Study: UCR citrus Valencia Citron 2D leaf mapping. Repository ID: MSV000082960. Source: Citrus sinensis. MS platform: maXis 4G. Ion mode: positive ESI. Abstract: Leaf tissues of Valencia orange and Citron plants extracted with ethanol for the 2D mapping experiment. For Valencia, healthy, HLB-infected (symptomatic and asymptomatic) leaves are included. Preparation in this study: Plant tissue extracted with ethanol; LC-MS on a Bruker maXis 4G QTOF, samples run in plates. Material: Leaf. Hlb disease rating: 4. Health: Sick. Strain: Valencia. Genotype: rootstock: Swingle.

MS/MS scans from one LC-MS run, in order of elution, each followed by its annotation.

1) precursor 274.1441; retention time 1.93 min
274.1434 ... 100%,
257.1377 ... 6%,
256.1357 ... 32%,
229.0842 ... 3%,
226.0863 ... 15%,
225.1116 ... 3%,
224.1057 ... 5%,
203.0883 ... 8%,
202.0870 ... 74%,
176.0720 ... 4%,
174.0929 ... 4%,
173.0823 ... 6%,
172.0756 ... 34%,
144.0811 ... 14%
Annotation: C16H20NO3+; most likely C16H19NO3 as [M+H]+. No structure assigned.
Assigned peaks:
  m/z 274.1434 precursor
  m/z 226.0863 C14H12NO2+ (loss of C2H8O)
  m/z 224.1057 C15H14NO+ (loss of CH6O2)
  m/z 202.0870 C12H12NO2+ (loss of C4H8O)
  m/z 172.0756 C11H10NO+ (loss of C5H10O2)
  m/z 144.0811 C10H10N+ (loss of C6H10O3)
Chance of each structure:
  COc1c(CC2OC2(C)C)c(=O)n(C)c2ccccc12 as [M+H]+, p=14%
  Edulinine, COc1c(CC(O)C(C)(C)O)c(=O)n(C)c2ccccc12 as [M+H-H2O]+, p=11%
  Orijanone, COc1c(CC(=O)C(C)C)c(=O)n(C)c2ccccc12 as [M+H]+, p=11%
  COc1c2c(nc3c(C)cccc13)OC(C(C)(C)O)C2 as [M+H]+ (in silico), p=6%
  something else, p=58%

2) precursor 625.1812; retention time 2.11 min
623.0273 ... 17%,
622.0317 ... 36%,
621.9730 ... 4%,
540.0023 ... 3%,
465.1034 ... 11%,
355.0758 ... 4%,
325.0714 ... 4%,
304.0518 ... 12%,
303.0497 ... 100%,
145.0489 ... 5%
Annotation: Composition C28H33O16+; not identified further.
Assigned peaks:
  m/z 465.1034 C21H21O12+ (loss of C7H12O4)
  m/z 325.0714 C18H13O6+
  m/z 303.0497 C15H11O7+
  m/z 145.0489 C6H9O4+

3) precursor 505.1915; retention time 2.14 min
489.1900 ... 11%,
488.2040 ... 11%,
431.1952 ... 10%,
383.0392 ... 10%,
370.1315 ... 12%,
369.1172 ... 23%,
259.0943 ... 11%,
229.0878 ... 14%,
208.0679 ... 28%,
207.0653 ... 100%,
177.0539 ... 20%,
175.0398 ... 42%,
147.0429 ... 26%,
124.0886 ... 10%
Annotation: Composition C22H33O13+; not identified further.
Assigned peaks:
  m/z 369.1172 C17H21O9+ (loss of C5H12O4)
  m/z 207.0653 C11H11O4+
  m/z 177.0539 C10H9O3+
  m/z 175.0398 C10H7O3+
Chance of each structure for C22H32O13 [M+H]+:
  COc1cc(C=CC(=O)OCC2OC(OCC(C)(O)C(O)CO)C(O)C(O)C2O)cc(OC)c1O, p=20%
  COc1cc(C=CC(=O)OCC2OC(OCC(O)C(C)(O)CO)C(O)C(O)C2O)cc(OC)c1O, p=19%
  something else, p=61%

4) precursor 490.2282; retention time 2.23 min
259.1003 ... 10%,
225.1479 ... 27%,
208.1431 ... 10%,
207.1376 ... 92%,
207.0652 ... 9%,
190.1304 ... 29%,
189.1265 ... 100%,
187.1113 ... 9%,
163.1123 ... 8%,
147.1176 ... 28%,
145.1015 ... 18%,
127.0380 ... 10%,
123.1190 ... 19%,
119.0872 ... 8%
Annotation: C22H36NO11+; most likely C22H32O11 as [M+NH4]+. No structure assigned.
Assigned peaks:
  m/z 259.1003 C18H13NO+•
  m/z 225.1479 C13H21O3+
  m/z 207.1376 C13H19O2+
  m/z 207.0652 C11H11O4+
  m/z 189.1265 C13H17O+
  m/z 187.1113 C13H15O+
  m/z 163.1123 C11H15O+
  m/z 147.1176 C11H15+
  m/z 145.1015 C11H13+
  m/z 127.0380 C6H7O3+

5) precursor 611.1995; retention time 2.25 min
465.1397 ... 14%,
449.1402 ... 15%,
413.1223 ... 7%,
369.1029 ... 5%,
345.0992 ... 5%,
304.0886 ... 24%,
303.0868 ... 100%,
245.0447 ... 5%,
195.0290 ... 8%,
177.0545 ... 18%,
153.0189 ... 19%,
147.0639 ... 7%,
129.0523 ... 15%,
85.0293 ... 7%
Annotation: Neohesperidin, COc1ccc(C2CC(=O)c3c(O)cc(OC4OC(CO)C(O)C(O)C4OC4OC(C)C(O)C(O)C4O)cc3O2)cc1O or a close isomer (C28H34O15, [M+H]+).
Assigned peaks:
  m/z 465.1397 C22H25O11+ (loss of C6H10O4)
  m/z 413.1223 C22H21O8+ (loss of C6H14O7)
  m/z 369.1029 C13H21O12+
  m/z 303.0868 C16H15O6+
  m/z 245.0447 C13H9O5+
  m/z 195.0290 C9H7O5+
  m/z 177.0545 C10H9O3+
  m/z 153.0189 C7H5O4+
  m/z 85.0293 C4H5O2+
Chance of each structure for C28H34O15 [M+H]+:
  Hesperidin, COc1ccc(C2CC(=O)c3c(O)cc(OC4OC(COC5OC(C)C(O)C(O)C5O)C(O)C(O)C4O)cc3O2)cc1O, p=30%
  Neohesperidin, COc1ccc(C2CC(=O)c3c(O)cc(OC4OC(CO)C(O)C(O)C4OC4OC(C)C(O)C(O)C4O)cc3O2)cc1O, p=15%
  something else, p=55%

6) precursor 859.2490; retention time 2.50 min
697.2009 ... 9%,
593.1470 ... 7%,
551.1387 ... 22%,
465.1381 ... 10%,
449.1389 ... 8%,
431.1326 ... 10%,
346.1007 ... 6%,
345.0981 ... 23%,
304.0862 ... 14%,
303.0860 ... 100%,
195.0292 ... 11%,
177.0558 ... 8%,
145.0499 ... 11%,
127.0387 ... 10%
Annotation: C37H47O23+; most likely C37H46O23 as [M+H]+. No structure assigned.
Assigned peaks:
  m/z 593.1470 C27H29O15+
  m/z 551.1387 C25H27O14+
  m/z 465.1381 C22H25O11+
  m/z 449.1389 C29H21O5+
  m/z 431.1326 C22H23O9+
  m/z 345.0981 C18H17O7+
  m/z 303.0860 C16H15O6+
  m/z 195.0292 C9H7O5+
  m/z 145.0499 C6H9O4+
  m/z 127.0387 C6H7O3+

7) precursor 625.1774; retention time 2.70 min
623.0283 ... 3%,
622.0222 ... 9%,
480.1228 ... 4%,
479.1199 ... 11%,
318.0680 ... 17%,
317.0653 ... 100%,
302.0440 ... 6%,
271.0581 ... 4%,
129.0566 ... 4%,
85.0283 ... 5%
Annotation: Level 2: isorhamnetin-3-O-rutinoside | C28H32O16 | [M+H]+ | COc1cc(-c2oc3cc(O)cc(O)c3c(=O)c2OC2OC(COC3OC(C)C(O)C(O)C3O)C(O)C(O)C2O)ccc1O The spectrum does not separate it from Isorhamnetin 3-O-neohesperidoside (COc1cc(-c2oc3cc(O)cc(O)c3c(=O)c2OC2OC(CO)C(O)C(O)C2OC2OC(C)C(O)C(O)C2O)ccc1O).
Assigned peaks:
  m/z 479.1199 C22H23O12+ (loss of C6H10O4)
  m/z 317.0653 C16H13O7+
  m/z 85.0283 C4H5O2+

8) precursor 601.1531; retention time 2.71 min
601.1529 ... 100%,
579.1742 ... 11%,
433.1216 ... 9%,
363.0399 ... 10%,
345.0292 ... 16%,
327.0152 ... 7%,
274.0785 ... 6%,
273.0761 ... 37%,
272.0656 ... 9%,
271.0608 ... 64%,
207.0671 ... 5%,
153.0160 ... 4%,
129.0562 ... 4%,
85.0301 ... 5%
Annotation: Composition C27H30NaO14+; not identified further.
Assigned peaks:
  m/z 601.1529 precursor
  m/z 273.0761 C15H13O5+
  m/z 271.0608 C15H11O5+
  m/z 153.0160 C5H6NaO4+
Chance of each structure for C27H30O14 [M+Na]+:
  CC1OC(OCC2OC(Oc3ccc4oc(-c5ccc(O)cc5)cc(=O)c4c3O)C(O)C(O)C2O)C(O)C(O)C1O, p=14%
  something else, p=86%

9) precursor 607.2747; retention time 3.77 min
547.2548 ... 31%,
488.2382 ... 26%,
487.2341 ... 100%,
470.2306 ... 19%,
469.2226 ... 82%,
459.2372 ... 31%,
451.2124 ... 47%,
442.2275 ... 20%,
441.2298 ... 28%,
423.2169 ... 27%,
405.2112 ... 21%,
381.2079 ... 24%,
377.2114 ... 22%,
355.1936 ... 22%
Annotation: C31H43O12+; most likely C31H42O12 as [M+H]+. No structure assigned.
Assigned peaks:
  m/z 547.2548 C29H39O10+ (loss of C2H4O2)
  m/z 487.2341 C27H35O8+ (loss of C4H8O4)
  m/z 470.2306 C27H34O7+•
  m/z 469.2226 C27H33O7+ (loss of C4H10O5)
  m/z 459.2372 C26H35O7+ (loss of C5H8O5)
  m/z 423.2169 C26H31O5+ (loss of C5H12O7)
  m/z 405.2112 C19H33O9+
  m/z 381.2079 C24H29O4+
  m/z 377.2114 C25H29O3+

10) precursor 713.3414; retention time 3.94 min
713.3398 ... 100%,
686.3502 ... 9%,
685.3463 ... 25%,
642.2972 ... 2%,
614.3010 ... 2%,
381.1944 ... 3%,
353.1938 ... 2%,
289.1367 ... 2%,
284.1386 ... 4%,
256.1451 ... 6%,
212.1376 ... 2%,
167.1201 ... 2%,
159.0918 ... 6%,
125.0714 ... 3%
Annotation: C37H45N8O7+; most likely C37H44N8O7 as [M+H]+. No structure assigned.
Assigned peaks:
  m/z 713.3398 precursor
  m/z 685.3463 C36H45N8O6+ (loss of CO)
  m/z 289.1367 C8H17N8O4+
  m/z 284.1386 C16H18N3O2+
  m/z 256.1451 C15H18N3O+
  m/z 159.0918 C10H11N2+
  m/z 125.0714 C6H9N2O+
Chance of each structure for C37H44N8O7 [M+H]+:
  CC1NC(=O)CNC(=O)CNC(=O)C(Cc2ccccc2)NC(=O)C(Cc2c[nH]c3ccccc23)NC(=O)C2CCCN2C(=O)C2CCCN2C1=O (in silico), p=21%
  something else, p=79%

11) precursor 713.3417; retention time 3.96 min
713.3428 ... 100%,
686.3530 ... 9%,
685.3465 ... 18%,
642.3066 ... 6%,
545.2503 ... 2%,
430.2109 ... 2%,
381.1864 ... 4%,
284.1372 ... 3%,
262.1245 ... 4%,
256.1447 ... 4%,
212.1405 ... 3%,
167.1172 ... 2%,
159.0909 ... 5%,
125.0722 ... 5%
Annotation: C37H45N8O7+; most likely C37H44N8O7 as [M+H]+. No structure assigned.
Assigned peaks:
  m/z 713.3428 precursor
  m/z 685.3465 C36H45N8O6+ (loss of CO)
  m/z 262.1245 C7H16N7O4+
  m/z 256.1447 C15H18N3O+
  m/z 167.1172 C9H15N2O+
  m/z 159.0909 C10H11N2+
Chance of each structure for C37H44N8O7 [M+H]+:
  CC1NC(=O)CNC(=O)CNC(=O)C(Cc2ccccc2)NC(=O)C(Cc2c[nH]c3ccccc23)NC(=O)C2CCCN2C(=O)C2CCCN2C1=O (in silico), p=21%
  something else, p=79%

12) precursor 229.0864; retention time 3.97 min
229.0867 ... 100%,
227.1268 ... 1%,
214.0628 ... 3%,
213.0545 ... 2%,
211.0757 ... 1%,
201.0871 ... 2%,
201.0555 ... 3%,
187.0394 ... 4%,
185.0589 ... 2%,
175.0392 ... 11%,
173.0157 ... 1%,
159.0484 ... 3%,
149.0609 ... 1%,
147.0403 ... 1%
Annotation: Composition C14H13O3+; not identified further. Class: Coumarins and derivatives.
Assigned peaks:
  m/z 229.0867 precursor
  m/z 214.0628 C13H10O3+•
  m/z 213.0545 C13H9O3+ (loss of CH4)
  m/z 211.0757 C14H11O2+ (loss of H2O)
  m/z 201.0555 C12H9O3+ (loss of C2H4)
  m/z 187.0394 C11H7O3+ (loss of C3H6)
  m/z 185.0589 C12H9O2+ (loss of C2H4O)
  m/z 175.0392 C10H7O3+ (loss of C4H6)
Chance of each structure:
  angenomalin, C=C(C)C1Cc2c(ccc3ccc(=O)oc23)O1 as [M+H]+, p=19%
  Marmesin, CC(C)(O)C1Cc2cc3ccc(=O)oc3cc2O1 as [M+H-H2O]+, p=8%
  2-prop-1-en-2-yl-2,3-dihydrofuro[2,3-g]chromen-6-one, C=C(C)C1Cc2cc3oc(=O)ccc3cc2O1 as [M+H]+, p=6%
  something else, p=67%

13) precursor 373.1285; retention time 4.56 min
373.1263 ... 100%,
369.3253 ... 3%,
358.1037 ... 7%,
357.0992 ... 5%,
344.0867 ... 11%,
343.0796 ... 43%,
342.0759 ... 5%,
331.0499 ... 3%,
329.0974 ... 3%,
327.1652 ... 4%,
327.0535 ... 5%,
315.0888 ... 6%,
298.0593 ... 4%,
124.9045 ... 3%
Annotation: Composition C20H21O7+; not identified further. Class: Flavonoids.
Assigned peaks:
  m/z 373.1263 precursor
  m/z 358.1037 C19H18O7+•
  m/z 343.0796 C18H15O7+ (loss of C2H6)
Chance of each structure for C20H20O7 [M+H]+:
  Sinensetin, COc1ccc(-c2cc(=O)c3c(OC)c(OC)c(OC)cc3o2)cc1OC, p=10%
  Tangeritin, COc1ccc(-c2cc(=O)c3c(OC)c(OC)c(OC)c(OC)c3o2)cc1, p=4%
  something else, p=86%

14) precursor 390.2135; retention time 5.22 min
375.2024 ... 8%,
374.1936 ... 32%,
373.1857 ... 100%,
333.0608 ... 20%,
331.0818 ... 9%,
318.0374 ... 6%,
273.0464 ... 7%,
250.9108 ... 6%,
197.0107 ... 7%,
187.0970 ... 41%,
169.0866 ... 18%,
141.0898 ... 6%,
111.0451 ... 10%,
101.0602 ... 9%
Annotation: C18H32NO8+; most likely C18H28O8 as [M+NH4]+. No structure assigned.
Assigned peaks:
  m/z 374.1936 C18H30O8+•
  m/z 373.1857 C18H29O8+ (loss of NH3)
  m/z 187.0970 C9H15O4+
  m/z 169.0866 C9H13O3+
  m/z 101.0602 C5H9O2+
Chance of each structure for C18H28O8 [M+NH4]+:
  O=C1CCCCC(=O)OCCCOC(=O)CCCCC(=O)OCCCO1 (in silico), p=9%
  CC1COC(=O)CCCCC(=O)OC(C)COC(=O)CCCCC(=O)O1 (in silico), p=5%
  CC1COC(=O)CCCCC(=O)OCC(C)OC(=O)CCCCC(=O)O1 (in silico), p=3%
  something else, p=83%

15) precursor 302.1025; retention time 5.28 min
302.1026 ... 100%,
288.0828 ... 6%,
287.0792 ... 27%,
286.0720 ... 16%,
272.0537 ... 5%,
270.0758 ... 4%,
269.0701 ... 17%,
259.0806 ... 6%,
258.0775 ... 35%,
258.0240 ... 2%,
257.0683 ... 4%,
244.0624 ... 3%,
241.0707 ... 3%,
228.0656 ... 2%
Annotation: C16H16NO5+; most likely C16H15NO5 as [M+H]+. No structure assigned.
Assigned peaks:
  m/z 302.1026 precursor
  m/z 287.0792 C15H13NO5+•
  m/z 286.0720 C15H12NO5+ (loss of CH4)
  m/z 272.0537 C14H10NO5+ (loss of C2H6)
  m/z 258.0775 C14H12NO4+ (loss of C2H4O)
  m/z 257.0683 C14H11NO4+•
  m/z 228.0656 C13H10NO3+ (loss of C3H6O2)
Chance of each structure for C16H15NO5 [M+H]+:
  Citpressine I, COc1cc(O)c2c(=O)c3ccc(O)c(OC)c3n(C)c2c1, p=22%
  1-hydroxy-3,5,6-trimethoxy-10H-acridin-9-one, COc1cc(O)c2c(=O)c3ccc(OC)c(OC)c3[nH]c2c1, p=4%
  grandisine I, COc1cc(O)c2c(=O)c3ccc(OC)c(O)c3n(C)c2c1, p=4%
  something else, p=70%

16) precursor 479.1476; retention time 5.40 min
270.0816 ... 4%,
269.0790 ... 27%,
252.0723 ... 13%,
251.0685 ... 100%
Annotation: Composition C28H24NaO6+; not identified further.
Assigned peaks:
  m/z 269.0790 C14H14NaO4+
  m/z 251.0685 C14H12NaO3+

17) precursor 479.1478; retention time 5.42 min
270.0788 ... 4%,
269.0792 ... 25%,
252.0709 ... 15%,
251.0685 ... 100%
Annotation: Composition C28H24NaO6+; not identified further.
Assigned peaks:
  m/z 251.0685 C14H12NaO3+

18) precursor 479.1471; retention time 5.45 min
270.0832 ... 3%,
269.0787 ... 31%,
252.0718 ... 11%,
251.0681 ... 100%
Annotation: Composition C28H24NaO6+; not identified further.
Assigned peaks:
  m/z 269.0787 C14H14NaO4+
  m/z 251.0681 C14H12NaO3+

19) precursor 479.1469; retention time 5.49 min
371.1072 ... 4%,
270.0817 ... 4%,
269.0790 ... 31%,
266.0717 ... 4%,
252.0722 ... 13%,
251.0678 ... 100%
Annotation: Composition C28H24NaO6+; not identified further.
Assigned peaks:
  m/z 371.1072 C27H15O2+ (loss of CH9NaO4)
  m/z 269.0790 C14H14NaO4+
  m/z 251.0678 C14H12NaO3+

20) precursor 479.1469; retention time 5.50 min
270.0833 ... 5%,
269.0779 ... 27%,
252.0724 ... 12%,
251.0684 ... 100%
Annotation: Composition C28H24NaO6+; not identified further.
Assigned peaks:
  m/z 269.0779 C14H14NaO4+
  m/z 251.0684 C14H12NaO3+

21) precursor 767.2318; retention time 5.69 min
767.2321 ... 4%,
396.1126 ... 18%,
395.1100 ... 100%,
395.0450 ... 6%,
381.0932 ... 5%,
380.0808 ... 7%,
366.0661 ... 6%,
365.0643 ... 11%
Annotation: Composition C40H40NaO14+; not identified further.
Assigned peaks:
  m/z 767.2321 precursor
  m/z 395.1100 C20H20NaO7+

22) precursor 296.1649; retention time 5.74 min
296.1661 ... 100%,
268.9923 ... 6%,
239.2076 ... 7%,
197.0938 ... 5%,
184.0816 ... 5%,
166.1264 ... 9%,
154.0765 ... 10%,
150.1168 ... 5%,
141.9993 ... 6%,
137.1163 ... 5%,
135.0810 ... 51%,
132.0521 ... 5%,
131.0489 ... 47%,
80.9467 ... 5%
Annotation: Composition C19H22NO2+; not identified further.
Assigned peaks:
  m/z 296.1661 precursor
  m/z 135.0810 C9H11O+ (loss of C10H11NO)
  m/z 131.0489 C9H7O+ (loss of C10H15NO)

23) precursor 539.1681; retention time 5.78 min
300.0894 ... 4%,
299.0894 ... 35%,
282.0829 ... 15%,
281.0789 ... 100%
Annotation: Composition C30H28NaO8+; not identified further.
Assigned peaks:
  m/z 299.0894 C15H16NaO5+
  m/z 281.0789 C15H14NaO4+

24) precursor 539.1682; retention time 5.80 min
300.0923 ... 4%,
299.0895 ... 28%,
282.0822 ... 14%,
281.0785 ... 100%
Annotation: Composition C30H28NaO8+; not identified further.
Assigned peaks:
  m/z 299.0895 C15H16NaO5+
  m/z 281.0785 C15H14NaO4+

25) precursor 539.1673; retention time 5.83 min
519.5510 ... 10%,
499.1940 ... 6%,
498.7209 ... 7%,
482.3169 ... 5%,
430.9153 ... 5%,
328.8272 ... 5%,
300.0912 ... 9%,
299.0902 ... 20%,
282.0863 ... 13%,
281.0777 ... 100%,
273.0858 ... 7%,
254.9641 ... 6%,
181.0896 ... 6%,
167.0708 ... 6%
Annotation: Composition C30H28NaO8+; not identified further.
Assigned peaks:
  m/z 282.0863 C15H15NaO4+•
  m/z 281.0777 C15H14NaO4+
  m/z 167.0708 C9H11O3+

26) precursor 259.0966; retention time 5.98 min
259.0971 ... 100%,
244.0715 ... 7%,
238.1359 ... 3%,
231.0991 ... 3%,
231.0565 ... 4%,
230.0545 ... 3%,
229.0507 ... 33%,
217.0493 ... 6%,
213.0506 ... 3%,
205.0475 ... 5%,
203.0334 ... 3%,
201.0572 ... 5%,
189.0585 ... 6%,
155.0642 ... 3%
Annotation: Composition C15H15O4+; not identified further. Class: Coumarins and derivatives.
Assigned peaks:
  m/z 259.0971 precursor
  m/z 229.0507 C13H9O4+ (loss of C2H6)
  m/z 217.0493 C12H9O4+ (loss of C3H6)
  m/z 203.0334 C11H7O4+ (loss of C4H8)
Chance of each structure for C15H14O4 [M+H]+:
  5-Methoxyseselin, COc1cc2c(c3oc(=O)ccc13)C=CC(C)(C)O2, p=10%
  Alloxanthoxyletin, COc1cc2oc(=O)ccc2c2c1C=CC(C)(C)O2, p=9%
  4-methoxy-8,8-dimethylpyrano[2,3-f]chromen-2-one, COc1cc(=O)oc2c3c(ccc12)OC(C)(C)C=C3, p=8%
  Xanthoxyletin, COc1c2c(cc3oc(=O)ccc13)OC(C)(C)C=C2, p=4%
  something else, p=69%

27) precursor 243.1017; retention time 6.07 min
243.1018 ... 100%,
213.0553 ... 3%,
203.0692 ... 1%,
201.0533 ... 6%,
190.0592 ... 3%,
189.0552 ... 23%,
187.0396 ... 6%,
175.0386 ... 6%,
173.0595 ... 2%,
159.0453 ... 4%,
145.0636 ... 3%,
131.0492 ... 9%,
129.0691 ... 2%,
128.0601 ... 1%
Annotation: Composition C15H15O3+; not identified further.
Assigned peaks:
  m/z 243.1018 precursor
  m/z 213.0553 C13H9O3+ (loss of C2H6)
  m/z 203.0692 C12H11O3+ (loss of C3H4)
  m/z 189.0552 C11H9O3+ (loss of C4H6)
  m/z 187.0396 C11H7O3+ (loss of C4H8)
  m/z 175.0386 C10H7O3+ (loss of C5H8)
  m/z 173.0595 C11H9O2+ (loss of C4H6O)
  m/z 131.0492 C9H7O+ (loss of C6H8O2)
  m/z 129.0691 C10H9+ (loss of C5H6O3)

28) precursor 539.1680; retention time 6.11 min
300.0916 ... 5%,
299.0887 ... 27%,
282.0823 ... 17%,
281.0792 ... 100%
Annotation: Composition C30H28NaO8+; not identified further.
Assigned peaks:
  m/z 299.0887 C15H16NaO5+

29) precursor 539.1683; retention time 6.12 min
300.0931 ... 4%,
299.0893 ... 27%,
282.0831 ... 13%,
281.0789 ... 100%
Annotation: Composition C30H28NaO8+; not identified further.
Assigned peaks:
  m/z 299.0893 C15H16NaO5+
  m/z 281.0789 C15H14NaO4+

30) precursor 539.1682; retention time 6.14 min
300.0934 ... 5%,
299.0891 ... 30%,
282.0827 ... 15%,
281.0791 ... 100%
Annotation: Composition C30H28NaO8+; not identified further.
Assigned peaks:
  m/z 299.0891 C15H16NaO5+
  m/z 281.0791 C15H14NaO4+
